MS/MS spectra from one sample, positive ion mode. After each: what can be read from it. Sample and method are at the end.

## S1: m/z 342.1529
72.080 26
83.049 9 C5H7O+
84.080 9
85.075 26
86.096 8
87.044 100 C4H7O2+
89.059 15 C4H9O2+
103.038 9 C4H7O3+
109.101 12 C8H13+
116.070 9
117.054 23 C5H9O3+
133.085 8 C6H13O3+
191.106 7 C12H15O2+ (C4H9NO5 lost)
205.121 10 C13H17O2+ (C3H7NO5 lost)
215.106 9 C14H15O2+ (C2H9NO5 lost)
219.100 9 C13H15O3+ (C3H9NO4 lost)
233.116 15 C14H17O3+ (C2H7NO4 lost)
243.100 11 C15H15O3+ (CH9NO4 lost)
247.094 8 C14H15O4+ (C2H9NO3 lost)
261.111 24 C15H17O4+ (CH7NO3 lost)
264.127 7
271.200 85
279.120 27 C15H19O5+ (CH5NO2 lost)
282.140 14
289.104 21 C16H17O5+ (2 H2O + NH3 lost)
289.141 8
298.236 13
300.153 10
306.135 8
307.080 8
307.115 53 C16H19O6+ (H2O + NH3 lost)
307.152 10
310.126 8 C15H20NO6+ (CH4O lost)
324.107 7
324.149 26
325.126 54 C16H21O7+ (NH3 lost)
What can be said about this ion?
The ion is C16H24NO7+. Retention 229 s.

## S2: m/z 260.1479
81.069 16 C6H9+ (C6H13NO5 lost)
93.069 18 C7H9+ (C5H13NO5 lost)
95.049 30 C6H7O+ (C6H15NO4 lost)
95.085 15 C7H11+ (C5H11NO5 lost)
97.064 30 C6H9O+ (C6H13NO4 lost)
99.043 79 C5H7O2+ (C7H15NO3 lost)
107.085 18 C8H11+ (C4H11NO5 lost)
109.064 22 C7H9O+ (C5H13NO4 lost)
111.080 28 C7H11O+ (C5H11NO4 lost)
114.091 40
119.085 22 C9H11+ (C3H11NO5 lost)
121.101 16
123.080 30 C8H11O+ (C4H11NO4 lost)
125.059 17 C7H9O2+ (C5H13NO3 lost)
133.100 19 C10H13+ (C2H9NO5 lost)
136.083 15
137.095 23 C9H13O+ (C3H9NO4 lost)
147.079 16 C10H11O+ (C2H11NO4 lost)
153.090 17 C9H13O2+ (C3H9NO3 lost)
161.095 30 C11H13O+ (CH9NO4 lost)
165.054 14 C9H9O3+ (C3H13NO2 lost)
165.090 35 C10H13O2+ (C2H9NO3 lost)
167.069 75 C9H11O3+ (C3H11NO2 lost)
169.085 32 C9H13O3+ (C3H9NO2 lost)
179.106 47 C11H15O2+ (CH7NO3 lost)
183.100 20 C10H15O3+ (C2H7NO2 lost)
185.080 71 C9H13O4+ (C3H9NO lost)
189.090 40 C12H13O2+ (H9NO3 lost)
197.116 22 C11H17O3+ (CH5NO2 lost)
207.100 60 C12H15O3+ (2 H2O + NH3 lost)
225.076 23
225.111 97 C12H17O4+ (H2O + NH3 lost)
228.064 16
242.080 42
242.117 17
243.122 100 C12H19O5+ (NH3 lost)
Annotation?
The ion is C12H22NO5+. Retention 235 s.

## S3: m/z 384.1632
83.049 9 C5H7O+
99.043 9 C5H7O2+
109.064 10 C7H9O+
215.106 10 C14H15O2+ (C4H11NO6 lost)
229.120 15 C15H17O2+ (C3H9NO6 lost)
231.101 10 C14H15O3+ (C4H11NO5 lost)
243.100 21 C15H15O3+ (C3H11NO5 lost)
257.116 16 C16H17O3+ (C2H9NO5 lost)
259.132 10 C16H19O3+ (C2H7NO5 lost)
261.112 14 C15H17O4+ (C3H9NO4 lost)
271.095 11 C16H15O4+ (C2H11NO4 lost)
275.126 16 C16H19O4+ (C2H7NO4 lost)
285.110 25 C17H17O4+ (CH9NO4 lost)
287.126 9 C17H19O4+ (CH7NO4 lost)
289.106 16 C16H17O5+ (C2H9NO3 lost)
303.086 10 C16H15O6+ (C2H11NO2 lost)
303.121 51 C17H19O5+ (CH7NO3 lost)
303.157 13
305.137 9 C17H21O5+ (CH5NO3 lost)
307.117 11
320.113 14
321.095 15 C16H17O7+ (C2H9NO lost)
321.132 40 C17H21O6+ (CH5NO2 lost)
331.116 41 C18H19O6+ (2 H2O + NH3 lost)
331.152 23
335.112 11
349.090 10
349.126 100 C18H21O7+ (H2O + NH3 lost)
349.164 21
352.138 10
366.109 20
366.156 24
367.099 13
367.137 73 C18H23O8+ (NH3 lost)
367.175 13
384.161 46 C18H26NO8+ (precursor)
Which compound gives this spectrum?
C18H26NO8+; most likely C18H22O8 as [M+NH4]+. No structure assigned. Retention 229 s.

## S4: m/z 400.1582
113.059 13 C6H9O2+
215.105 14 C14H15O2+ (C4H11NO7 lost)
217.084 11 C13H13O3+ (C5H13NO6 lost)
229.121 13 C15H17O2+ (C3H9NO7 lost)
231.100 18 C14H15O3+ (C4H11NO6 lost)
241.120 14 C16H17O2+ (C2H9NO7 lost)
245.117 15
259.096 16 C15H15O4+ (C3H11NO5 lost)
273.111 23 C16H17O4+ (C2H9NO5 lost)
273.146 12 C17H21O3+ (CH5NO6 lost)
275.127 18 C16H19O4+ (C2H7NO5 lost)
277.105 17 C15H17O5+ (C3H9NO4 lost)
287.090 15 C16H15O5+ (C2H11NO4 lost)
287.126 11 C17H19O4+ (CH7NO5 lost)
291.121 18 C16H19O5+ (C2H7NO4 lost)
301.105 28 C17H17O5+ (CH9NO4 lost)
301.142 23
305.100 26 C16H17O6+ (C2H9NO3 lost)
305.137 12 C17H21O5+ (CH5NO4 lost)
319.116 45 C17H19O6+ (CH7NO3 lost)
319.152 24
323.111 14 C16H19O7+ (C2H7NO2 lost)
329.100 15 C18H17O6+ (H9NO3 lost)
329.137 20
333.094 13 C17H17O7+ (CH9NO2 lost)
337.126 59 C17H21O7+ (CH5NO2 lost)
337.163 12
347.110 52 C18H19O7+ (2 H2O + NH3 lost)
347.147 33
351.106 13 C17H19O8+ (CH7NO lost)
364.139 11
365.121 100 C18H21O8+ (H2O + NH3 lost)
365.158 45
382.148 21 C18H24NO8+ (H2O lost)
383.127 55
383.169 25
What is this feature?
The ion is C18H26NO9+. Retention 236 s.

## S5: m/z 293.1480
109.064 2 C7H9O+ (C8H12N2O3 lost)
110.067 1
122.059 7 C7H8NO+ (C8H13NO3 lost)
124.075 32 C7H10NO+ (C8H11NO3 lost)
135.116 1
136.075 2 C8H10NO+ (C7H11NO3 lost)
139.074 2 C8H11O2+ (C7H10N2O2 lost)
159.116 2 C12H15+ (C3H6N2O4 lost)
161.095 1 C11H13O+ (C4H8N2O3 lost)
161.131 2 C12H17+ (C3H4N2O4 lost)
163.111 4 C11H15O+ (C4H6N2O3 lost)
164.069 2 C9H10NO2+ (C6H11NO2 lost)
165.090 2 C10H13O2+ (C5H8N2O2 lost)
169.085 2 C9H13O3+ (C6H8N2O lost)
170.088 4
173.095 1 C12H13O+ (C3H8N2O3 lost)
177.089 2 C11H13O2+ (C4H8N2O2 lost)
177.126 2 C12H17O+ (C3H4N2O3 lost)
187.074 1 C12H11O2+ (C3H10N2O2 lost)
187.111 3 C13H15O+ (C2H6N2O3 lost)
188.105 1 C12H14NO+ (C3H7NO3 lost)
202.122 1
204.137 2 C13H18NO+ (C2H3NO3 lost)
206.117 1
220.132 3 C13H18NO2+ (C2H3NO2 lost)
229.119 1
230.116 3 C14H16NO2+ (CH5NO2 lost)
232.133 3 C14H18NO2+ (CH3NO2 lost)
247.093 2
247.141 2
248.127 10 C14H18NO3+ (CH3NO lost)
261.122 2 C14H17N2O3+ (CH4O lost)
275.100 2
275.137 7 C15H19N2O3+ (H2O lost)
276.121 6 C15H18NO4+ (NH3 lost)
293.148 100 C15H21N2O4+ (precursor)
Which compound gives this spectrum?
C15H21N2O4+; most likely C15H20N2O4 as [M+H]+. No structure assigned. Retention 227 s.

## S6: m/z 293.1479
99.043 5 C5H7O2+ (C10H14N2O2 lost)
109.064 5 C7H9O+ (C8H12N2O3 lost)
119.085 4 C9H11+ (C6H10N2O4 lost)
124.075 8 C7H10NO+ (C8H11NO3 lost)
138.091 5 C8H12NO+ (C7H9NO3 lost)
147.079 4 C10H11O+ (C5H10N2O3 lost)
159.080 5 C11H11O+ (C4H10N2O3 lost)
159.115 5 C12H15+ (C3H6N2O4 lost)
161.095 5 C11H13O+ (C4H8N2O3 lost)
163.086 60 C9H11N2O+ (C6H10O3 lost)
173.095 7 C12H13O+ (C3H8N2O3 lost)
175.111 4 C12H15O+ (C3H6N2O3 lost)
177.090 5 C11H13O2+ (C4H8N2O2 lost)
187.074 5 C12H11O2+ (C3H10N2O2 lost)
187.110 5 C13H15O+ (C2H6N2O3 lost)
201.089 6 C13H13O2+ (C2H8N2O2 lost)
202.122 10 C13H16NO+ (C2H5NO3 lost)
203.105 5 C13H15O2+ (C2H6N2O2 lost)
205.083 4
215.104 5
220.132 16 C13H18NO2+ (C2H3NO2 lost)
229.083 5
229.119 5
230.116 6 C14H16NO2+ (CH5NO2 lost)
247.093 7
247.142 9
248.091 5 C13H14NO4+ (C2H7N lost)
248.126 11 C14H18NO3+ (CH3NO lost)
258.111 7 C15H16NO3+ (H2O + NH3 lost)
261.085 7
261.122 13 C14H17N2O3+ (CH4O lost)
264.122 15 C14H18NO4+ (CH3N lost)
275.097 7
275.137 29 C15H19N2O3+ (H2O lost)
276.122 11 C15H18NO4+ (NH3 lost)
293.148 100 C15H21N2O4+ (precursor)
What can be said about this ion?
C15H21N2O4+; most likely C15H20N2O4 as [M+H]+. No structure assigned. Retention 237 s.
Possible structures for C15H20N2O4 [M+H]+ (probability): Epiderstatin, CC1CC(C)C(O)=NC1=CC(=O)CC1CC(=O)N=C(O)C1 0.05 | Bripiodionen, CC(C)C1OC(=C2C(=O)C(CC(N)=O)N=C2O)C=CC1C 0.05 | not listed 0.90

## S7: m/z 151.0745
67.054 7 C5H7+ (C4H4O2 lost)
69.033 4
71.012 2
79.054 10 C6H7+ (C3H4O2 lost)
81.033 2
81.069 15 C6H9+ (C3H2O2 lost)
82.013 4
86.992 3
91.054 4
93.069 4 C7H9+ (C2H2O2 lost)
95.049 4
95.085 42 C7H11+ (C2O2 lost)
100.024 6
105.069 46 C8H9+ (CH2O2 lost)
107.085 9 C8H11+ (CO2 lost)
109.064 22 C7H9O+ (C2H2O lost)
110.008 4
123.080 99 C8H11O+ (CO lost)
128.018 18
133.064 47 C9H9O+ (H2O lost)
146.029 3
151.075 100 C9H11O2+ (precursor)
Annotation?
The ion is C9H11O2+. Retention 237 s.

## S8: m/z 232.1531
69.070 16 C5H9+ (C6H13NO4 lost)
87.044 8 C4H7O2+ (C7H15NO2 lost)
96.080 7 C6H10N+ (C5H12O4 lost)
97.064 6 C6H9O+ (C5H13NO3 lost)
114.091 100 C6H12NO+ (C5H10O3 lost)
129.090 21 C7H13O2+ (C4H9NO2 lost)
146.117 58 C7H16NO2+ (C4H6O2 lost)
155.069 3
200.127 15 C10H18NO3+ (CH4O lost)
214.142 29 C11H20NO3+ (H2O lost)
232.151 25 C11H22NO4+ (precursor)
Best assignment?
The ion is C11H22NO4+. Retention 227 s.

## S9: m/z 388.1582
59.049 14 C3H7O+
86.096 46
103.039 25 C4H7O3+
117.054 54 C5H9O3+
118.057 15
119.058 19
162.075 23 C6H12NO4+
186.111 18 C9H16NO3+
190.158 14 C13H20N+ (C4H6O9 lost)
199.179 21
212.117 24
215.105 13 C14H15O2+ (C3H11NO7 lost)
219.101 14 C13H15O3+ (C4H11NO6 lost)
233.079 14
233.116 14 C14H17O3+ (C3H9NO6 lost)
247.095 23 C14H15O4+ (C3H11NO5 lost)
261.111 19 C15H17O4+ (C2H9NO5 lost)
275.090 21 C15H15O5+ (C2H11NO4 lost)
279.122 22 C15H19O5+ (C2H7NO4 lost)
289.105 34 C16H17O5+ (CH9NO4 lost)
289.141 15
293.100 23 C15H17O6+ (C2H9NO3 lost)
307.116 49 C16H19O6+ (CH7NO3 lost)
307.151 15
311.111 17 C15H19O7+ (C2H7NO2 lost)
317.100 22 C17H17O6+ (H9NO3 lost)
317.137 18
321.095 16 C16H17O7+ (CH9NO2 lost)
325.127 56 C16H21O7+ (CH5NO2 lost)
335.110 57 C17H19O7+ (2 H2O + NH3 lost)
335.147 33
339.105 16 C16H19O8+ (CH7NO lost)
353.121 100 C17H21O8+ (H2O + NH3 lost)
353.158 24
371.131 45 C17H23O9+ (NH3 lost)
371.170 14
What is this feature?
The ion is C17H26NO9+. Retention 235 s.

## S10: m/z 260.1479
95.085 8 C7H11+ (C5H11NO5 lost)
97.064 19 C6H9O+ (C6H13NO4 lost)
99.043 36 C5H7O2+ (C7H15NO3 lost)
101.059 14 C5H9O2+ (C7H13NO3 lost)
109.064 17 C7H9O+ (C5H13NO4 lost)
109.101 5 C8H13+ (C4H9NO5 lost)
111.043 15 C6H7O2+ (C6H15NO3 lost)
113.059 6 C6H9O2+ (C6H13NO3 lost)
119.085 9 C9H11+ (C3H11NO5 lost)
121.064 5 C8H9O+ (C4H13NO4 lost)
123.080 7 C8H11O+ (C4H11NO4 lost)
125.059 6 C7H9O2+ (C5H13NO3 lost)
133.100 17 C10H13+ (C2H9NO5 lost)
137.095 20 C9H13O+ (C3H9NO4 lost)
142.086 6
155.106 16 C9H15O2+ (C3H7NO3 lost)
161.095 16 C11H13O+ (CH9NO4 lost)
165.054 5 C9H9O3+ (C3H13NO2 lost)
165.090 12 C10H13O2+ (C2H9NO3 lost)
167.069 17 C9H11O3+ (C3H11NO2 lost)
179.106 83 C11H15O2+ (CH7NO3 lost)
183.101 16 C10H15O3+ (C2H7NO2 lost)
185.080 15 C9H13O4+ (C3H9NO lost)
186.048 22
189.090 20 C12H13O2+ (H9NO3 lost)
193.048 8
197.044 6
197.116 57 C11H17O3+ (CH5NO2 lost)
207.100 65 C12H15O3+ (2 H2O + NH3 lost)
211.059 7
225.078 10
225.111 100 C12H17O4+ (H2O + NH3 lost)
242.080 7
242.114 5
243.083 5
243.121 68 C12H19O5+ (NH3 lost)
What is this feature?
The ion is C12H22NO5+. Retention 229 s.

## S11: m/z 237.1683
57.033 3
59.049 100 C3H7O+ (C8H18O4 lost)
103.075 42 C5H11O2+ (C6H14O3 lost)
117.090 6 C6H13O2+ (C5H12O3 lost)
121.064 2
124.075 5
135.080 3
149.095 3
161.116 4
163.074 3
173.095 3
176.142 3
177.053 2
177.089 5
191.069 3
191.105 6
205.105 13
219.101 4
What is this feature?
C11H25O5+; most likely C11H24O5 as [M+H]+. No structure assigned. Likely class: Organooxygen compounds. Retention 230 s.

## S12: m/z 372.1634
59.049 15 C3H7O+
87.044 4
89.059 31 C4H9O2+
117.054 100 C5H9O3+
133.085 23 C6H13O3+
161.080 10 C7H13O4+
177.111 8 C8H17O4+ (C9H9NO4 lost)
291.121 3
309.132 2
319.115 3
337.126 6 C17H21O7+ (H2O + NH3 lost)
355.137 4
355.194 16
Best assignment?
Ion formula probably C17H26NO8+. Retention 232 s.

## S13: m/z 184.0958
95.085 3
97.064 3
109.064 2
110.059 13 C6H8NO+ (C3H6O2 lost)
122.096 3
123.080 3
124.075 100 C7H10NO+ (C2H4O2 lost)
125.059 7 C7H9O2+ (C2H5NO lost)
138.091 24 C8H12NO+ (CH2O2 lost)
152.070 4 C8H10NO2+ (CH4O lost)
153.054 2
166.085 25 C9H12NO2+ (H2O lost)
184.096 68 C9H14NO3+ (precursor)
Which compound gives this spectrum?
The ion is C9H14NO3+. Retention 229 s.

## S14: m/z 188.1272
57.033 21 C3H5O+ (C6H13NO2 lost)
69.070 7 C5H9+ (C4H9NO3 lost)
79.054 19 C6H7+ (C3H11NO3 lost)
81.069 2
93.069 3
97.064 28 C6H9O+ (C3H9NO2 lost)
107.085 47 C8H11+ (CH7NO3 lost)
111.043 3
111.080 2
114.091 8
124.047 2
125.095 39 C8H13O+ (CH5NO2 lost)
128.078 2
135.080 11 C9H11O+ (2 H2O + NH3 lost)
142.122 2
153.090 100 C9H13O2+ (H2O + NH3 lost)
154.094 4
170.117 6 C9H16NO2+ (H2O lost)
171.101 71 C9H15O3+ (NH3 lost)
172.104 3
What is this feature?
The ion is C9H18NO3+. Retention 233 s.

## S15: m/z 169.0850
79.054 5 C6H7+ (C3H6O3 lost)
81.069 41 C6H9+ (C3H4O3 lost)
95.049 5 C6H7O+ (C3H6O2 lost)
95.085 3
109.064 100 C7H9O+ (C2H4O2 lost)
111.043 12 C6H7O2+ (C3H6O lost)
111.080 2
123.080 27 C8H11O+ (CH2O2 lost)
127.075 15 C7H11O2+ (C2H2O lost)
137.059 17 C8H9O2+ (CH4O lost)
141.090 2
151.074 4 C9H11O2+ (H2O lost)
169.085 4 C9H13O3+ (precursor)
Best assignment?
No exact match. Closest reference: Vanylglycol, COc1cc(C(O)CO)ccc1O ([M+H-H2O]+ 167.0703), shifted by +2.0157 (+H2). Ion formula C9H13O3+. Probably two more hydrogens (a reduced form); the site is not known. The scaffold is a hypothesis. Retention 232 s.

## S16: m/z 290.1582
99.043 4 C5H7O2+ (C8H17NO4 lost)
101.059 21 C5H9O2+ (C8H15NO4 lost)
109.064 16 C7H9O+ (C6H15NO5 lost)
111.043 13 C6H7O2+ (C7H17NO4 lost)
113.059 4 C6H9O2+ (C7H15NO4 lost)
121.101 8
123.080 8 C8H11O+ (C5H13NO5 lost)
125.059 4 C7H9O2+ (C6H15NO4 lost)
127.075 27 C7H11O2+ (C6H13NO4 lost)
139.111 14 C9H15O+ (C4H9NO5 lost)
149.095 4
153.090 5 C9H13O2+ (C4H11NO4 lost)
157.121 5 C9H17O2+ (C4H7NO4 lost)
167.069 5
167.106 15 C10H15O2+ (C3H9NO4 lost)
169.085 100 C9H13O3+ (C4H11NO3 lost)
177.090 5 C11H13O2+ (C2H11NO4 lost)
181.085 5 C10H13O3+ (C3H11NO3 lost)
181.121 5 C11H17O2+ (C2H7NO4 lost)
185.116 11 C10H17O3+ (C3H7NO3 lost)
191.106 8 C12H15O2+ (CH9NO4 lost)
195.064 3
195.100 12 C11H15O3+ (C2H9NO3 lost)
205.084 4
209.116 11 C12H17O3+ (CH7NO3 lost)
213.074 4
219.101 6 C13H15O3+ (H9NO3 lost)
223.095 5 C12H15O4+ (CH9NO2 lost)
227.092 5
227.126 30 C12H19O4+ (CH5NO2 lost)
237.111 20 C13H17O4+ (2 H2O + NH3 lost)
254.153 4
255.121 25 C13H19O5+ (H2O + NH3 lost)
272.125 4
272.164 10
273.131 19 C13H21O6+ (NH3 lost)
Best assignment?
The ion is C13H24NO6+. Retention 231 s.

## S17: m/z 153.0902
55.018 31 C3H3O+ (C6H10O lost)
55.054 12 C4H7+ (C5H6O2 lost)
67.054 12 C5H7+ (C4H6O2 lost)
69.033 4 C4H5O+ (C5H8O lost)
69.069 5 C5H9+ (C4H4O2 lost)
71.049 9 C4H7O+ (C5H6O lost)
73.064 4 C4H9O+ (C5H4O lost)
79.054 53 C6H7+ (C3H6O2 lost)
80.057 4
81.069 36 C6H9+ (C3H4O2 lost)
83.049 4 C5H7O+ (C4H6O lost)
83.085 4
85.028 3
91.054 7 C7H7+ (C2H6O2 lost)
93.033 3
93.069 38 C7H9+ (C2H4O2 lost)
95.049 10 C6H7O+ (C3H6O lost)
95.085 9 C7H11+ (C2H2O2 lost)
97.064 12 C6H9O+ (C3H4O lost)
97.101 12 C7H13+ (C2O2 lost)
107.049 6 C7H7O+ (C2H6O lost)
107.085 76 C8H11+ (CH2O2 lost)
108.088 5
109.064 10 C7H9O+ (C2H4O lost)
109.100 3
111.043 5 C6H7O2+ (C3H6 lost)
111.080 16 C7H11O+ (C2H2O lost)
117.069 5 C9H9+ (2 H2O lost)
125.059 13 C7H9O2+ (C2H4 lost)
125.095 100 C8H13O+ (CO lost)
126.099 2
130.016 4
135.043 3
135.080 37 C9H11O+ (H2O lost)
135.116 9
153.090 55 C9H13O2+ (precursor)
Identity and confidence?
The ion is C9H13O2+. May be an in-source fragment. Retention 227 s.

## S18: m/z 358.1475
99.044 11 C5H7O2+
109.064 11 C7H9O+
144.101 16
148.112 14
163.075 11 C10H11O2+ (C6H13NO6 lost)
187.111 12 C13H15O+ (C3H9NO7 lost)
191.106 16 C12H15O2+ (C4H9NO6 lost)
203.106 12 C13H15O2+ (C3H9NO6 lost)
205.122 13 C13H17O2+ (C3H7NO6 lost)
217.085 17 C13H13O3+ (C3H11NO5 lost)
219.101 11 C13H15O3+ (C3H9NO5 lost)
221.116 12 C13H17O3+ (C3H7NO5 lost)
231.100 23 C14H15O3+ (C2H9NO5 lost)
231.137 11 C15H19O2+ (CH5NO6 lost)
233.116 13 C14H17O3+ (C2H7NO5 lost)
235.096 15 C13H15O4+ (C3H9NO4 lost)
245.079 20 C14H13O4+ (C2H11NO4 lost)
249.111 25 C14H17O4+ (C2H7NO4 lost)
259.094 22 C15H15O4+ (CH9NO4 lost)
259.132 21
263.089 23
277.106 51 C15H17O5+ (CH7NO3 lost)
277.142 34
281.101 18 C14H17O6+ (C2H7NO2 lost)
287.090 11 C16H15O5+ (H9NO3 lost)
287.127 18
291.085 13 C15H15O6+ (CH9NO2 lost)
295.116 56 C15H19O6+ (CH5NO2 lost)
305.101 41 C16H17O6+ (2 H2O + NH3 lost)
305.137 35
309.096 18
323.111 100 C16H19O7+ (H2O + NH3 lost)
323.148 49
340.139 15
341.122 68 C16H21O8+ (NH3 lost)
341.157 20
Annotation?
The ion is C16H24NO8+. Retention 234 s.

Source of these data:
Listed for the study as a whole: environmental samples, Synechococcus
Acquired on: Q Exactive Plus
Preparation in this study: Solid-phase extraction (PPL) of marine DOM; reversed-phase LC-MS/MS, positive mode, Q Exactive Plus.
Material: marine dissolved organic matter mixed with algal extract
Method: positive mode MS2, Q Exactive Plus
Project: DOM Inter-Laboratory-LCMS-2021-Lab030
Tags: DOM, Interlab study
